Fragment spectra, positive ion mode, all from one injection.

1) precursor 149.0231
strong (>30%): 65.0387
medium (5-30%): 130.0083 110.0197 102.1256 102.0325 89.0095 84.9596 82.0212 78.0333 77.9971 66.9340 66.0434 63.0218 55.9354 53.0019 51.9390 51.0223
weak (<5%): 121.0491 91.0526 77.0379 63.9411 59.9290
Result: Assigned ions: 65.0387 C5H5+, 53.0019 C3HO+, 51.0223 C4H3+. The ion is C8H5O3+. tR 8.3 min.

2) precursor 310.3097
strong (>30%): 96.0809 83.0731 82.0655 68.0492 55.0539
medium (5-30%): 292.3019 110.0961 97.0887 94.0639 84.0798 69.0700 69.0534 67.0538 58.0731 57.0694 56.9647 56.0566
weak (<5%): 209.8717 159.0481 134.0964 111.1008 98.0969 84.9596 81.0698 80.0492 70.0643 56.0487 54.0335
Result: Main product ions: 110.0961 C7H12N+, 96.0809 C6H10N+, 82.0655 C5H8N+, 68.0492 C4H6N+, 57.0694 C4H9+, 55.0539 C4H7+. Likely formula C20H39NO ([M+H]+, ion C20H40NO+). tR 8.6 min.

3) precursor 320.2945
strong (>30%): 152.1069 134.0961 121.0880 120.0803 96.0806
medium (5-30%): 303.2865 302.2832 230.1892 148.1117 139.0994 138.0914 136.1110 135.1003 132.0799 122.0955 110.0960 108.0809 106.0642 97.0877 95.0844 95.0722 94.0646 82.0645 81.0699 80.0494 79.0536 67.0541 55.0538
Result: Peaks explained: 152.1069 C9H14NO+, 138.0914 C8H12NO+, 134.0961 C9H12N+, 120.0803 C8H10N+, 96.0806 C6H10N+, 55.0538 C4H7+. Likely formula C21H37NO ([M+H]+, ion C21H38NO+). tR 9.4 min.

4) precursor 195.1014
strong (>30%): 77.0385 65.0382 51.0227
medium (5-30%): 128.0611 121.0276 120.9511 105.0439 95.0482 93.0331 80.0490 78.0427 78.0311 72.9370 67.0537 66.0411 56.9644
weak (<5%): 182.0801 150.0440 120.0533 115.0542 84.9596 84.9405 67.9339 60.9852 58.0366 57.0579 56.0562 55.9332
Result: Fragments: 77.0385 C6H5+, 65.0382 C5H5+. Likely formula C11H14O3 ([M+H]+, ion C11H15O3+). tR 9.6 min.
Possible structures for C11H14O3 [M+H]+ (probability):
Butyl paraben, CCCCOC(=O)c1ccc(O)cc1: 0.35
Ethyl 4-ethoxybenzoate, CCOC(=O)c1ccc(OCC)cc1: 0.18
4-Butoxybenzoic acid, CCCCOc1ccc(C(=O)O)cc1: 0.09
something else: 0.38

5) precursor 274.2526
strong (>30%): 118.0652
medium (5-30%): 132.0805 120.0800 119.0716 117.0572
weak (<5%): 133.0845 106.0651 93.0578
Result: Fragment formulas: 132.0805 C9H10N+, 120.0800 C8H10N+, 118.0652 C8H8N+. Likely formula C19H31N ([M+H]+, ion C19H32N+). tR 9.7 min.
Possible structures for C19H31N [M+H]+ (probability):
CCCCCCCCCCCCC=Cc1ccccn1 (in silico): 0.06
3-dodecyl-2-ethenylpyridine, C=Cc1ncccc1CCCCCCCCCCCC: 0.04
something else: 0.90

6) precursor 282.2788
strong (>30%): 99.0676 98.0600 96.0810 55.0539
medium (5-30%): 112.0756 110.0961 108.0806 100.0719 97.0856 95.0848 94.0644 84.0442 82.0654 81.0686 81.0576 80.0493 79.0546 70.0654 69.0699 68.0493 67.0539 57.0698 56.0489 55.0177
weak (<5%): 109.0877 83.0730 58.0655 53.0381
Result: Fragment formulas: 98.0600 C5H8NO+, 55.0539 C4H7+. Likely formula C18H35NO ([M+H]+, ion C18H36NO+). tR 9.8 min.

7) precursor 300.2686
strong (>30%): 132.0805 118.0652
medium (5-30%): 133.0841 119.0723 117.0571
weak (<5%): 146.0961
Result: Assigned ions: 132.0805 C9H10N+, 118.0652 C8H8N+. The ion is C21H34N+. tR 10.2 min.

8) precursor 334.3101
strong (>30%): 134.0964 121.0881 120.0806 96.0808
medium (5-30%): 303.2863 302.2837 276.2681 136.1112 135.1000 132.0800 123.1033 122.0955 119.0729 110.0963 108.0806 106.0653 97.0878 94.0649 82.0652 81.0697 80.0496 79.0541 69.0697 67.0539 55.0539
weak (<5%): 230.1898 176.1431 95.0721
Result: Assigned ions: 134.0964 C9H12N+, 120.0806 C8H10N+, 96.0808 C6H10N+. The ion is C22H40NO+. tR 10.4 min.

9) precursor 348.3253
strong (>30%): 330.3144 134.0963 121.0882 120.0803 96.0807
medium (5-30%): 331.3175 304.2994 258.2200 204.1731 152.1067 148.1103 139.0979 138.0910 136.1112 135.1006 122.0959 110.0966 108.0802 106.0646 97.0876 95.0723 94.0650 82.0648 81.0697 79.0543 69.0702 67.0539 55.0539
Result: The ion is C23H42NO+. tR 10.7 min.

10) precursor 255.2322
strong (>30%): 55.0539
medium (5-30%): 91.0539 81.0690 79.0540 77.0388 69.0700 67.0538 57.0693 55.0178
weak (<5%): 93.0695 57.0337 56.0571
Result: Fragment formulas: 69.0700 C5H9+, 67.0538 C5H7+, 57.0693 C4H9+, 55.0539 C4H7+. Likely formula C16H30O2 ([M+H]+, ion C16H31O2+). tR 11.1 min.

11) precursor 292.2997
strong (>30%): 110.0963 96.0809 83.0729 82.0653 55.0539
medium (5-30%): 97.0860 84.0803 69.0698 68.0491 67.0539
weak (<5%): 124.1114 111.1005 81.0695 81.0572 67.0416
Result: Assigned ions: 96.0809 C6H10N+, 82.0653 C5H8N+. Likely formula C20H37N ([M+H]+, ion C20H38N+). tR 11.2 min.
Possible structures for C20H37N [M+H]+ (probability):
CCCCCCC=CCCCCCCCC1CCN=C1C (in silico): 0.10
something else: 0.90

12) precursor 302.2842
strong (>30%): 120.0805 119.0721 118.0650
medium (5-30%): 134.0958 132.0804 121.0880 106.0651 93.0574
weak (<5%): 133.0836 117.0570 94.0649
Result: Assigned ions: 134.0958 C9H12N+, 132.0804 C9H10N+, 120.0805 C8H10N+, 118.0650 C8H8N+, 106.0651 C7H8N+, 94.0649 C6H8N+. The ion is C21H36N+. tR 11.4 min.

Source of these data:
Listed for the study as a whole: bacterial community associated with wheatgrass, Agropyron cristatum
Acquired on: Agilent iFunnel 6550 Q-ToF LC/MS System
Study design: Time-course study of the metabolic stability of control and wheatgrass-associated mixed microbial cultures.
This injection: material: mixed microbial culture
Data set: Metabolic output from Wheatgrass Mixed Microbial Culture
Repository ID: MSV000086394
